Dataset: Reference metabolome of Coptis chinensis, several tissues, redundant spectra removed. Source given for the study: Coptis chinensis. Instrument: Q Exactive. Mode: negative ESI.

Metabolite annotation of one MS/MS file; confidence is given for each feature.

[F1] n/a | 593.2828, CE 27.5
strong (>30%): 59.0138 [C2H3O2-] 71.0138 [C3H3O2-] 89.0244 [C3H5O3-] 179.0564 [C6H11O6-]
medium (5-30%): 101.0243 [C4H5O3-] 113.0246 [C5H5O3-] 119.0349 [C4H7O4-] 143.0350 [C6H7O4-] 161.0452 [C6H9O5-] 533.2598 [C25H41O12- (loss of C2H4O2)]
weak (<5%): 85.0295 231.1232
Result: The ion is C27H45O14-. Confidence 0.95.

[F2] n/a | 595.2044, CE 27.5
strong (>30%): 162.0323 [C9H6O3-•] 177.0558 [C10H9O3-]
medium (5-30%): 59.0138 [C2H3O2-] 165.0554 [C9H9O3-] 373.1307 [C20H21O7-] 403.1774 [C22H27O7- (loss of C6H8O7)]
weak (<5%): 150.0322 195.0664 [C10H11O4-] 325.1089 [C19H17O5-] 329.1406 [C19H21O5-]
Result: C28H35O14-; most likely C26H32O12 as [M+CH3COO]-. No structure assigned. Confidence 0.95.
Ranked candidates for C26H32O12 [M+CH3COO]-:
  COc1cc(C=CC=O)ccc1OC(CO)C(O)c1ccc(OC2OC(CO)C(O)C(O)C2O)c(OC)c1 (in silico) 0.13
  something else 0.87

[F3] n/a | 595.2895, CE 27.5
strong (>30%): 152.9959 [C3H6O5P-] 279.2331 [C18H31O2-] 595.2897 [C27H48O12P- precursor]
medium (5-30%): 78.9590 [O3P-] 223.0022 [C6H8O7P-] 241.0120 [C6H10O8P-]
weak (<5%): 96.9693 [H2O4P-] 171.0060 259.0221 315.0488 [C9H16O10P-]
Result: lysophosphatidylinositol; LPI 18:2; C27H49O12P; [M-H]-. The chain is known only by its carbons and double bonds.

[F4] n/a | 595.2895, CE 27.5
strong (>30%): 152.9958 [C3H6O5P-] 279.2330 [C18H31O2-] 595.2892 [C27H48O12P- precursor]
medium (5-30%): 78.9590 [O3P-] 96.9693 [H2O4P-] 241.0121 [C6H10O8P-]
weak (<5%): 315.0515
Result: LPI 18:2, C27H49O12P, [M-H]-; lysophosphatidylinositol by its class-specific fragments. The chain is known only by its carbons and double bonds.

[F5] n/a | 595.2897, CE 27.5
strong (>30%): 152.9958 [C3H6O5P-] 241.0122 [C6H10O8P-] 279.2332 [C18H31O2-] 595.2901 [C27H48O12P- precursor]
medium (5-30%): 78.9590 [O3P-] 96.9697 [H2O4P-]
weak (<5%): 315.0493 [C9H16O10P-]
Result: [M-H]- of LPI 18:2, C27H49O12P (rule-based lipid annotation).

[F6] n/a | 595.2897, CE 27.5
strong (>30%): 152.9959 [C3H6O5P-] 279.2333 [C18H31O2-] 595.2901 [C27H48O12P- precursor]
medium (5-30%): 78.9591 [O3P-] 223.0019 [C6H8O7P-] 241.0124 [C6H10O8P-]
weak (<5%): 96.9697 [H2O4P-] 315.0491 [C9H16O10P-]
Result: lysophosphatidylinositol; LPI 18:2; C27H49O12P; [M-H]-. Double-bond position and branching are not determined.

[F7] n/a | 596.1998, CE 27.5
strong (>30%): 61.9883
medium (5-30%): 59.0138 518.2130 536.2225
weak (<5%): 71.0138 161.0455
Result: No confident match or formula.

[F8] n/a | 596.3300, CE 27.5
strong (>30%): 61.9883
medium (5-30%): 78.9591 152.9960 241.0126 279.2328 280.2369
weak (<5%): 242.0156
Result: No annotation.
